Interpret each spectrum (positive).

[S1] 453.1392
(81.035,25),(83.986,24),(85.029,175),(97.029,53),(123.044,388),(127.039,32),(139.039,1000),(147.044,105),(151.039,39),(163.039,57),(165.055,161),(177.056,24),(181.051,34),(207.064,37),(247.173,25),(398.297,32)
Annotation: C21H24O11, [M+H]+: Catechin 3-O-glucose or an isomer (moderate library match). OCC1OC(OC2Cc3c(O)cc(O)cc3OC2c2ccc(O)c(O)c2)C(O)C(O)C1O. Compound class: Phenylpropanoids and polyketides / Flavonoids. Eluted at 1.1 min.
Peaks:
- 81.035 C5H5O+
- 85.029 C4H5O2+
- 97.029 C5H5O2+
- 123.044 C7H7O2+
- 127.039 C6H7O3+
- 139.039 C7H7O3+
- 147.044 C9H7O2+
- 151.039 C8H7O3+
- 163.039 C9H7O3+
- 165.055 C9H9O3+
- 207.064 C11H11O4+

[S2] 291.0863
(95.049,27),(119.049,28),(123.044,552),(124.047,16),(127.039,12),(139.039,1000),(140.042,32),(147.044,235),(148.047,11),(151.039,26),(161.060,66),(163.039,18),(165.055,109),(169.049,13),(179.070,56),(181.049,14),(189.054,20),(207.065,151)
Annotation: C15H14O6, seen as [M+H]+. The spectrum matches epicatechin, Oc1cc(O)c2c(c1)OC(c1ccc(O)c(O)c1)C(O)C2 (MSI level 2). The isomer 3`,4,4`,5,7-Pentahydroxyflavan (Oc1cc(O)c2c(c1)OC(c1ccc(O)c(O)c1)CC2O) fits about as well. (Flavonoids). Eluted at 1.5 min.
Peaks:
- 95.049 C6H7O+
- 119.049 C8H7O+
- 123.044 C7H7O2+
- 127.039 C6H7O3+
- 139.039 C7H7O3+
- 147.044 C9H7O2+
- 151.039 C8H7O3+
- 161.060 C10H9O2+
- 163.039 C9H7O3+
- 165.055 C9H9O3+
- 169.049 C8H9O4+
- 179.070 C10H11O3+
- 181.049 C9H9O4+
- 189.054 C11H9O3+
- 207.065 C11H11O4+ (loss of C4H4O2)

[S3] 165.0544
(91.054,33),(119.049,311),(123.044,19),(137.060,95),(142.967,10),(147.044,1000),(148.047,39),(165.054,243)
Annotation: [M+H]+ of p-coumaric acid (C9H8O3); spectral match. Oc1ccc(C=CC(=O)O)cc1 Alternative with the same formula: 3-hydroxycinnamic acid (O=C(O)C=Cc1cccc(O)c1). Compound class: Phenylpropanoids and polyketides > Cinnamic acids and derivatives. Eluted at 1.5 min.
Peaks:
- 91.054 C7H7+ (loss of C2H2O3)
- 119.049 C8H7O+ (loss of CH2O2)
- 123.044 C7H7O2+ (loss of C2H2O)
- 147.044 C9H7O2+ (loss of H2O)
- 165.054 C9H9O3+ (precursor)

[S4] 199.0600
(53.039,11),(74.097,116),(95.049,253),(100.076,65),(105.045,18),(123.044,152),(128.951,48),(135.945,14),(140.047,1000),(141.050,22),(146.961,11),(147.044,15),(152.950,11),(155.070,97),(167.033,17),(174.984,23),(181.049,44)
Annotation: Putatively Syringic acid (C9H10O5, [M+H]+): COc1cc(C(=O)O)cc(OC)c1O Stereochemistry is not determined. Class: Benzenoids / Benzene and substituted derivatives. Eluted at 1.7 min.
Peaks:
- 53.039 C4H5+
- 95.049 C6H7O+
- 123.044 C7H7O2+ (loss of C2H4O3)
- 140.047 C7H8O3+•
- 155.070 C8H11O3+ (loss of CO2)
- 167.033 C8H7O4+ (loss of CH4O)
- 181.049 C9H9O4+ (loss of H2O)

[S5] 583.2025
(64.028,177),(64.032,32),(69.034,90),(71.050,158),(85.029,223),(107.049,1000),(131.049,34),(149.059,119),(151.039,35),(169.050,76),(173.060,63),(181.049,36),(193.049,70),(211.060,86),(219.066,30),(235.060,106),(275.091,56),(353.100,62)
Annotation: Formula C27H34O14, ion [M+H]+. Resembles naringin dihydrochalcone (CC1OC(OC2C(Oc3cc(O)c(C(=O)CCc4ccc(O)cc4)c(O)c3)OC(CO)C(O)C2O)C(O)C(O)C1O) but not peak for peak; possibly an isomer. (Flavonoids). Eluted at 2.2 min.
Peaks:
- 69.034 C4H5O+
- 71.050 C4H7O+
- 85.029 C4H5O2+
- 107.049 C7H7O+
- 149.059 C9H9O2+
- 151.039 C8H7O3+
- 169.050 C8H9O4+
- 181.049 C9H9O4+
- 193.049 C10H9O4+
- 211.060 C10H11O5+
- 219.066 C12H11O4+
- 235.060 C12H11O5+
- 275.091 C15H15O5+

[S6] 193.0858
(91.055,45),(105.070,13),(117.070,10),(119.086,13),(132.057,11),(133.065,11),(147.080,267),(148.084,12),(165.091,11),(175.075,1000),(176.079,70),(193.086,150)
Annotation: [M+H]+, C11H12O3, Cc1ccc(O)c2c1CC(C)OC2=O, 5-Methylmellein [level 2]. (Organoheterocyclic compounds > Benzopyrans). Eluted at 2.6 min.
Peaks:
- 91.055 C7H7+ benzyl/tropylium
- 117.070 C9H9+ (loss of C2H4O3)
- 119.086 C9H11+ (loss of C2H2O3)
- 147.080 C10H11O+ (loss of CH2O2)
- 165.091 C10H13O2+ (loss of CO)
- 175.075 C11H11O2+ (loss of H2O)
- 193.086 C11H13O3+ (precursor)

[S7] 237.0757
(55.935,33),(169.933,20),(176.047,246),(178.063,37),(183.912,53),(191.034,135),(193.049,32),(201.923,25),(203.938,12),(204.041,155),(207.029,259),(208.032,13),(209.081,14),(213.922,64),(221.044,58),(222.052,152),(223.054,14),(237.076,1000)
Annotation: [M+H]+ of C12H12O5. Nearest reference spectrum 6,7,8-trimethoxychromen-2-one, COc1cc2ccc(=O)oc2c(OC)c1OC; the fit is partial, so an isomer is as likely. (Phenylpropanoids and polyketides / Coumarins and derivatives). Eluted at 3.4 min.
Peaks:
- 176.047 C10H8O3+•
- 178.063 C10H10O3+•
- 191.034 C10H7O4+ (loss of C2H6O)
- 193.049 C10H9O4+ (loss of C2H4O)
- 204.041 C11H8O4+•
- 207.029 C10H7O5+ (loss of C2H6)
- 209.081 C11H13O4+ (loss of CO)
- 221.044 C11H9O5+ (loss of CH4)
- 222.052 C11H10O5+•
- 237.076 C12H13O5+ (precursor)

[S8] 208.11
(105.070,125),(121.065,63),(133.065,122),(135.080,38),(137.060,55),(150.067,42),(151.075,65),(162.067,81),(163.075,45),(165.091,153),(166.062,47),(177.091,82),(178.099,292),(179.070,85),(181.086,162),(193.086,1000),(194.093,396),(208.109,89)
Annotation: Level 3: C12H16O3 | [M]+ | alpha-Asarone or isomer | c1c(OC)c(C=CC)cc(OC)c1OC. Class: Phenol ethers. Eluted at 4.5 min.
Peaks:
- 105.070 C8H9+
- 133.065 C9H9O+ (loss of C3H7O2)
- 137.060 C8H9O2+ (loss of C4H7O)
- 165.091 C10H13O2+ (loss of C2H3O)
- 177.091 C11H13O2+ (loss of CH3O)
- 179.070 C10H11O3+ (loss of C2H5)
- 193.086 C11H13O3+ (loss of CH3)
- 208.109 C12H16O3+ (precursor)

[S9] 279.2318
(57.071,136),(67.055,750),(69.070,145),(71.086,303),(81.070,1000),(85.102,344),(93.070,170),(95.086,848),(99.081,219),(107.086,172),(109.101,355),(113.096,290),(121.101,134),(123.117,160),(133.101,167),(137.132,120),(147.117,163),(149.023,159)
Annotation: C18H32O3, seen as [M+H-H2O]+: FA 18:2;O. (fatty acid). Eluted at 4.9 min.
Peaks:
- 57.071 C4H9+
- 67.055 C5H7+
- 69.070 C5H9+
- 71.086 C5H11+
- 81.070 C6H9+
- 85.102 C6H13+
- 93.070 C7H9+
- 95.086 C7H11+
- 99.081 C6H11O+
- 107.086 C8H11+
- 109.101 C8H13+
- 113.096 C7H13O+
- 123.117 C9H15+
- 133.101 C10H13+
- 137.132 C10H17+
- 147.117 C11H15+

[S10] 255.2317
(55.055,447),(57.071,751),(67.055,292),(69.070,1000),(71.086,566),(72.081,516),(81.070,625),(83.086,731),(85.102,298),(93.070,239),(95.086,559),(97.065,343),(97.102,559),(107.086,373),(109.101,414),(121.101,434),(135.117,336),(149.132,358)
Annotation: [M+H]+ of FA 16:1, C16H30O2; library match, given at the level the spectrum supports. Compound class: fatty acid. Eluted at 5.4 min.
Peaks:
- 55.055 C4H7+
- 57.071 C4H9+
- 67.055 C5H7+
- 69.070 C5H9+
- 71.086 C5H11+
- 81.070 C6H9+
- 83.086 C6H11+
- 85.102 C6H13+
- 93.070 C7H9+
- 95.086 C7H11+
- 97.065 C6H9O+
- 97.102 C7H13+
- 107.086 C8H11+
- 109.101 C8H13+
- 135.117 C10H15+

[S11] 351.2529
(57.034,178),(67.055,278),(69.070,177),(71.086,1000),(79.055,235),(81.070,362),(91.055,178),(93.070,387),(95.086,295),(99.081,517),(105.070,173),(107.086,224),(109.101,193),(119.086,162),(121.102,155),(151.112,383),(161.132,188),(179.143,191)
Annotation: Formula C21H34O4, ion [M+H]+. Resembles 10-Gingerol (CCCCCCCCCC(O)CC(=O)CCc1ccc(O)c(OC)c1) but not peak for peak; possibly an isomer. Branching and double-bond position are not determined by this spectrum. Class: Phenols. Eluted at 5.5 min.
Peaks:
- 57.034 C3H5O+
- 67.055 C5H7+
- 69.070 C5H9+
- 71.086 C5H11+
- 79.055 C6H7+
- 81.070 C6H9+
- 91.055 C7H7+
- 93.070 C7H9+
- 95.086 C7H11+
- 105.070 C8H9+
- 107.086 C8H11+
- 109.101 C8H13+
- 119.086 C9H11+

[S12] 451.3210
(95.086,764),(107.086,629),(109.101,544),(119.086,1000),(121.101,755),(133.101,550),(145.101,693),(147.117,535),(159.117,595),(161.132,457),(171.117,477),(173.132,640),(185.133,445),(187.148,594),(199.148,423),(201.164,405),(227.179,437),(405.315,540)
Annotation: Level 3: C30H42O3 | [M+H]+ | Dysolenticin B or isomer | CC(C)=CC1C=C(C2CCC3(C)C4=CCC5C(C)(C)C(=O)CCC5(C)C4CCC23C)C(=O)O1. Belongs to Lipids and lipid-like molecules / Prenol lipids. Eluted at 6.0 min.
Peaks:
- 107.086 C8H11+
- 119.086 C9H11+
- 133.101 C10H13+
- 145.101 C11H13+
- 147.117 C11H15+
- 159.117 C12H15+
- 161.132 C12H17+
- 171.117 C13H15+
- 173.132 C13H17+
- 185.133 C14H17+
- 187.148 C14H19+
- 199.148 C15H19+
- 201.164 C15H21+
- 227.179 C17H23+
- 405.315 C29H41O+ (loss of CH2O2)

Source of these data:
Organism: Euphorbiaceae
MS platform: Q-Exactive Plus
Preparation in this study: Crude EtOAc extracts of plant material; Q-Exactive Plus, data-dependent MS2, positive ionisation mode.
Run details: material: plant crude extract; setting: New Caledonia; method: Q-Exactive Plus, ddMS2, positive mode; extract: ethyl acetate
Project: New Caledonian Euphorbiaceae part1
Tags: euphorbiaceae, new-caledonia
